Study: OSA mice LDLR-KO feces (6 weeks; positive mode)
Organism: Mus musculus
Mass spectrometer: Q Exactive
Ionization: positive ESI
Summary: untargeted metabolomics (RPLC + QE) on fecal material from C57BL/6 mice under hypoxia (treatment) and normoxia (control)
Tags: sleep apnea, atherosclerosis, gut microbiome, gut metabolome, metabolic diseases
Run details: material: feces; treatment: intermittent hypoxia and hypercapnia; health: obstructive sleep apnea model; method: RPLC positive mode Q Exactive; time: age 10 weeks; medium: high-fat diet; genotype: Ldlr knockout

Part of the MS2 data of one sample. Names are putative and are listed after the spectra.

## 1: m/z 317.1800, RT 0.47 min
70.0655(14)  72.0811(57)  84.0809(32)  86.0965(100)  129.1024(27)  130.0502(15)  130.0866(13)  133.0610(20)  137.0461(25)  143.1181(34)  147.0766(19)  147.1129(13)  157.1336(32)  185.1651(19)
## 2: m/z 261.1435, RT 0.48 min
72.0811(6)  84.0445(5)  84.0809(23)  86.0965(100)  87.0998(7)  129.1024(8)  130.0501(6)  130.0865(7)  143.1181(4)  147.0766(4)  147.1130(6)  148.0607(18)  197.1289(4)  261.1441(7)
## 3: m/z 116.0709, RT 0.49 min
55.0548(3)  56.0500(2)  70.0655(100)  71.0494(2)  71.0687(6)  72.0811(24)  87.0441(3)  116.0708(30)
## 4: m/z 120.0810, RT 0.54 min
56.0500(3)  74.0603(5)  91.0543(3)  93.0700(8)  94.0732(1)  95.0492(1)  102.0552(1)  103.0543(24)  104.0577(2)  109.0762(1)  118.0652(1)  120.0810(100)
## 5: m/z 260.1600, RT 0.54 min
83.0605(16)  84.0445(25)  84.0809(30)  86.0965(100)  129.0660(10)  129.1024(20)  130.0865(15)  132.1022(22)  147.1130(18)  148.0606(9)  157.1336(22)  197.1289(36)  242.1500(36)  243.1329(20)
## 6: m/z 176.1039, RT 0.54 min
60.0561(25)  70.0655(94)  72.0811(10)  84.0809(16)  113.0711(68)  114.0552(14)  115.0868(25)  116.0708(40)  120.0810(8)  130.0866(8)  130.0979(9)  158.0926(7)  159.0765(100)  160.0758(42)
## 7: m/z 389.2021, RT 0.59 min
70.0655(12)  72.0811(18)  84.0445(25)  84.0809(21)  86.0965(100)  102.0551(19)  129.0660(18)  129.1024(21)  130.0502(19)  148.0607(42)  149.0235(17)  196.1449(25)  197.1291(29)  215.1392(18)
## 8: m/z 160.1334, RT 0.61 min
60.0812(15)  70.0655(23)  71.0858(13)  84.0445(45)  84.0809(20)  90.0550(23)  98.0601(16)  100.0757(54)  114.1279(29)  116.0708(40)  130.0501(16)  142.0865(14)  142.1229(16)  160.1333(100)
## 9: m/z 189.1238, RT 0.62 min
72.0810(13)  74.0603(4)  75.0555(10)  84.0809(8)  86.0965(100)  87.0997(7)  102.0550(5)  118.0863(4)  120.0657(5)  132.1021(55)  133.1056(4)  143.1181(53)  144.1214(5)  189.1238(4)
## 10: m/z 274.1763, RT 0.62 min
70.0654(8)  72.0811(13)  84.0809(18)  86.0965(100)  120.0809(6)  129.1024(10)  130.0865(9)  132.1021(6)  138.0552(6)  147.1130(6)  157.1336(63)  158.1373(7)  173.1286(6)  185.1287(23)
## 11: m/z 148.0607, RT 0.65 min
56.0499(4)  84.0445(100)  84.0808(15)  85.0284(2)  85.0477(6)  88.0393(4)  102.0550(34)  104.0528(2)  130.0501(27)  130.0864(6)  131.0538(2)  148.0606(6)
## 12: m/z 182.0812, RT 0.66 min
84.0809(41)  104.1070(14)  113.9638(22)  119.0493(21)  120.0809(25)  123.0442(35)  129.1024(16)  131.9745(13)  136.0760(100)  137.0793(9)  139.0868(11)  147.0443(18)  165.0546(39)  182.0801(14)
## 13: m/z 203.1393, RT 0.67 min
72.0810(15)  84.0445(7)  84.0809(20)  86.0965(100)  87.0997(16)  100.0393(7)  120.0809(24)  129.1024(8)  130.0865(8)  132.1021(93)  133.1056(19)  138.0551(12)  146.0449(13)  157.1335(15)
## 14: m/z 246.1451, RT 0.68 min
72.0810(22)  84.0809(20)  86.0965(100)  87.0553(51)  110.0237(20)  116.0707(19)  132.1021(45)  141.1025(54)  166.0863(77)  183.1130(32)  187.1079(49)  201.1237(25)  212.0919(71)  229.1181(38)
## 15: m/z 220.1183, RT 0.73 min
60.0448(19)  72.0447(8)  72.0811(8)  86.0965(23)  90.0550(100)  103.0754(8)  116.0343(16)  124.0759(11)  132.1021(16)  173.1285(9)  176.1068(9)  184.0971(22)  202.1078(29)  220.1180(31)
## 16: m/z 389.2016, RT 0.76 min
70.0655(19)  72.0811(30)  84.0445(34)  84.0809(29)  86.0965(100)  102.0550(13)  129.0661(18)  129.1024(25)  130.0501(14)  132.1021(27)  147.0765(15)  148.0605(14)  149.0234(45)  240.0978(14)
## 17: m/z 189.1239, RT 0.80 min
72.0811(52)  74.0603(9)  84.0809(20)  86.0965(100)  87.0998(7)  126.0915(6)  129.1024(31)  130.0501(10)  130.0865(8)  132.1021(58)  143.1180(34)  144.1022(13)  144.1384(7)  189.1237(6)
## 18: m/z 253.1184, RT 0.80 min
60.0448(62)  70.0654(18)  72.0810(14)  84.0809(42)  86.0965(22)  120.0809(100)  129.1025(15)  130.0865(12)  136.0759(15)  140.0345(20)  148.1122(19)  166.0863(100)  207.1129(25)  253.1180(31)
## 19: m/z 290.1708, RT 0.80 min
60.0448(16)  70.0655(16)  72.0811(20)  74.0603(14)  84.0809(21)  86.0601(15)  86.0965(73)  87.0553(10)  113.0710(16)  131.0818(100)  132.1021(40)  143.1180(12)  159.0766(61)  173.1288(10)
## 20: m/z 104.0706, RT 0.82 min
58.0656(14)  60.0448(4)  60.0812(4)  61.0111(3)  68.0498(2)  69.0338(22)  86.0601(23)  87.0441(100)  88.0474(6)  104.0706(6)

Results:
1 (317.1800): Ion C13H25N4O5+, likely [M+H]+ of C13H24N4O5; structure open.
2 (261.1435): Tentative: Leu-Glu (C11H20N2O5, [M+H]+), CC(C)CC(N)C(=O)NC(CCC(=O)O)C(=O)O, or a close isomer. (Organic acids and derivatives > Carboxylic acids and derivatives)
3 (116.0709): Fragments: 72.0811 C4H10N+, 70.0655 C4H8N+. Ion formula C5H10NO2+; adduct and structure open. May be an in-source fragment. Estimated probability 1.00.
4 (120.0810): Ion formula C8H10N+; adduct and structure open. May be an in-source fragment.
5 (260.1600): Ion C11H22N3O4+, likely [M+H]+ of C11H21N3O4; structure open.
6 (176.1039): [M+H]+ of C6H13N3O3. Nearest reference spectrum Citrulline, NC(=O)NCCCC(N)C(=O)O; the fit is partial, so an isomer is as likely.
7 (389.2021): Ion C16H29N4O7+, likely [M+H]+ of C16H28N4O7; structure open. Likely class: Polypeptides.
8 (160.1334): Fragment formulas: 100.0757 C5H10NO+, 84.0445 C4H6NO+. Ion formula C8H18NO2+; adduct and structure open. Estimated probability 1.00.
9 (189.1238): Fragments: 143.1181 C7H15N2O+, 132.1021 C6H14NO2+, 86.0965 C5H12N+, 84.0809 C5H10N+, 75.0555 C2H7N2O+, 72.0810 C4H10N+. Ion C8H17N2O3+, likely [M+H]+ of C8H16N2O3; structure open. Likely class: Carboxylic acids and derivatives. Estimated probability 1.00.
Candidates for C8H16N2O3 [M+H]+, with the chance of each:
Gly-Ile, CCC(C)C(NC(=O)CN)C(=O)O: 14%
Gly-Leu, CC(C)CC(NC(=O)CN)C(=O)O: 7%
none of these: 79%
10 (274.1763): Ion C12H24N3O4+, likely [M+H]+ of C12H23N3O4; structure open. Likely class: Polypeptides. Estimated probability 0.97.
Candidates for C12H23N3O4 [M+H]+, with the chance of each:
Ile-Ala-Ala, CCC(C)C(N)C(=O)NC(C)C(=O)NC(C)C(=O)O: 15%
Leu-Ala-Ala, CC(C)CC(N)C(=O)NC(C)C(=O)NC(C)C(=O)O: 11%
none of these: 74%
11 (148.0607): C5H9NO4, seen as [M+H]+. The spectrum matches glutamic acid, NC(CCC(=O)O)C(=O)O (MSI level 2).
12 (182.0812): Fragment formulas: 165.0546 C9H9O3+, 136.0760 C8H10NO+, 123.0442 C7H7O2+, 120.0809 C8H10N+, 119.0493 C8H7O+, 84.0809 C5H10N+. Level 4: C9H12NO3+.
13 (203.1393): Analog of Gly-Ile (CCC(C)C(NC(=O)CN)C(=O)O); mass difference +14.0157, +CH2. Likely C9H18N2O3, observed as [M+H]+. The formula is firmer than the structure.
14 (246.1451): Ion C10H20N3O4+, likely [M+H]+ of C10H19N3O4; structure open. Likely class: Carboxylic acids and derivatives.
Candidates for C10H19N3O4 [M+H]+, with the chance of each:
Asparaginyl-Isoleucine, CCC(C)C(NC(=O)C(N)CC(N)=O)C(=O)O: 18%
Asn-Leu, CC(C)CC(NC(=O)C(N)CC(N)=O)C(=O)O: 4%
none of these: 78%
15 (220.1183): Fragment formulas: 202.1078 C9H16NO4+, 184.0971 C9H14NO3+, 124.0759 C7H10NO+, 116.0343 C4H6NO3+, 90.0550 C3H8NO2+, 86.0965 C5H12N+. Formula C9H17NO5, ion [M+H]+. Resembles pantothenic acid (CC(C)(CO)C(O)C(=O)NCCC(=O)O) but not peak for peak; possibly an isomer.
16 (389.2016): Ion C16H29N4O7+, likely [M+H]+ of C16H28N4O7; structure open.
17 (189.1239): Ion formula C8H17N2O3+; adduct and structure open. Likely class: Carboxylic acids and derivatives.
18 (253.1184): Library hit: Ser-phe; C12H16N2O4; [M+H]+; c1ccccc1CC(NC(=O)C(N)CO)C(=O)O.
19 (290.1708): Ion C12H24N3O5+, likely [M+H]+ of C12H23N3O5; structure open. Likely class: Carboxylic acids and derivatives.
Candidates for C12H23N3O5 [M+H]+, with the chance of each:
Gly-Thr-Leu, CC(C)CC(NC(=O)C(NC(=O)CN)C(C)O)C(=O)O: 14%
Gly-Thr-Ile, CCC(C)C(NC(=O)C(NC(=O)CN)C(C)O)C(=O)O: 3%
none of these: 83%
20 (104.0706): Fragment formulas: 87.0441 C4H7O2+, 86.0601 C4H8NO+. C4H9NO2, seen as [M+H]+. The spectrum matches gamma-Aminobutyric acid, NCCCC(=O)O (MSI level 2). Could also be 3-aminoisobutanoic acid (CC(CN)C(=O)O). (Carboxylic acids and derivatives)
